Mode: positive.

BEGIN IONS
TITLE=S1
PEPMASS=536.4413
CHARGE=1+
129.1372 5
130.0861 7 C6H12NO2+
143.0828 5
180.0757 4 C8H10N3O2+
242.1793 4
253.1023 4
276.1032 4
412.3275 4
428.3137 4
430.3328 4
433.2974 4
448.3409 37 C27H46NO4+ loss of C4H12N2
449.3479 16 C27H47NO4+•
462.3523 3
465.3740 6
475.5790 4
483.3506 4
519.4159 48 C31H55N2O4+ loss of NH3
520.4207 14
534.2913 4
534.4223 5
536.4441 100 C31H58N3O4+ (precursor)
END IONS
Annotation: The ion is C31H58N3O4+. RT 222 s.

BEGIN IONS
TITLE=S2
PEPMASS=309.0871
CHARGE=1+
180.0810 7 C13H10N+ loss of C4H3NO4
181.0800 5
205.0755 7 C14H9N2+ loss of C3H4O4
206.0842 28 C14H10N2+•
207.0904 11
234.0755 7
235.0857 9 C15H11N2O+ loss of C2H2O3
263.0816 100 C16H11N2O2+ loss of CH2O2
264.0847 22
281.0908 6 C16H13N2O3+ loss of CO
END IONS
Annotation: The ion is C17H13N2O4+. Likely class: Harmala alkaloids. RT 245 s.

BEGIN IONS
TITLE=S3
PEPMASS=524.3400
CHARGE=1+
104.0558 11
119.0856 15 C9H11+
133.0319 12 C5H9O2S+
150.0579 100 C5H12NO2S+
159.1170 10 C12H15+
171.1171 17 C13H15+
203.1791 13 C15H23+
211.1493 25
213.1639 29 C16H21+
227.1761 20
229.1564 12
229.1946 11 C17H25+
241.1955 13 C18H25+
265.1895 13
295.2359 10
321.2618 51 C17H37O5+
322.2602 22
339.2683 66 C24H35O+ loss of C5H15NO4S
340.2707 24
410.3114 13
488.3188 95 C29H46NO3S+ loss of 2 H2O
489.3095 15
END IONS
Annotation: The ion is C29H50NO5S+. Likely class: Steroids and steroid derivatives. RT 355 s.

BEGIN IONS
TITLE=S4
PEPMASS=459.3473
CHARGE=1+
119.0872 17
133.1010 15 C10H13+
145.1017 29 C11H13+
147.1154 24
149.1321 24 C11H17+
159.1164 22 C12H15+
161.1317 21 C12H17+
163.1485 18 C12H19+
173.1313 37 C13H17+
175.1481 41 C13H19+
177.1628 51 C13H21+
187.1471 100 C14H19+
188.1528 14
189.1638 45 C14H21+
201.1632 77 C15H21+
202.1672 21
203.1793 21 C15H23+
205.1594 14
233.1532 58
234.1558 14
247.1698 47
423.3223 23
END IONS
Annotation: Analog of ilexgeninA (CC1CCC2(C(=O)O)CCC3(C)C(=CCC4C5(C)CCC(O)C(C)(C(=O)O)C5CCC43C)C2C1(C)O); mass difference -43.9898, -CO2. (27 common, 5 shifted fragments) That gives C29H46O4 ([M+H]+). Treat the relationship as a lead only. RT 399 s.

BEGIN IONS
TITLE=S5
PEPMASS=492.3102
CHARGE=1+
109.0968 6
117.0674 9
119.0488 14 C8H7O+
119.0862 7 C9H11+
123.0427 25
131.0843 10 C10H11+
135.0788 7
136.0748 100 C8H10NO+
137.0799 7
145.1003 24 C11H13+
147.0450 15
147.1172 10 C11H15+
155.0076 7
159.1187 11
165.0538 64 C9H9O3+
166.0575 10
171.1166 13 C13H15+
173.1297 7
182.0809 23 C9H12NO3+
183.1180 7
195.1135 7
213.1634 9 C16H21+
END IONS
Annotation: Tentative: FA 22:6 amide of tyrosine (C31H41NO4, [M+H]+). Double-bond position and branching are not determined. Class: N-acyl amide. RT 433 s.

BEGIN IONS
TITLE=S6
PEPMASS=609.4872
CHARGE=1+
95.0840 15
107.0868 28
121.1006 21 C9H13+
131.0859 47 C10H11+
145.1026 18
159.1177 18
169.0967 16
171.1170 19 C13H15+
177.1638 19 C13H21+
203.1789 16 C15H23+
207.1370 18 C13H19O2+
215.1768 19
229.1960 18
233.1516 20
255.2099 16 C19H27+
267.2122 16
305.2518 16
357.2765 19
441.3716 23 C30H49O2+ loss of C10H16O2
481.4028 31 C33H53O2+ loss of C7H12O2
573.4663 20 C40H61O2+ loss of 2 H2O
609.4865 100 C40H65O4+ (precursor)
END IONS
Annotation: The ion is C40H65O4+. RT 477 s.

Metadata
Sample origin: Mus musculus
Mass spectrometer: impact
Study design: Mouse caecum tissue extracts were profiled by untargeted LC-MS/MS to study metabolites linked to intestinal FXR agonism and colon cancer. Runs include healthy caecum samples, colorectal cancer samples, solvent blanks, wash runs and standard mixes.
Sample metadata: health: healthy; extract: methanol-water (1:1); method: C18 RP-UHPLC, Bruker Maxis Impact, positive ESI; material: caecum tissue
Project: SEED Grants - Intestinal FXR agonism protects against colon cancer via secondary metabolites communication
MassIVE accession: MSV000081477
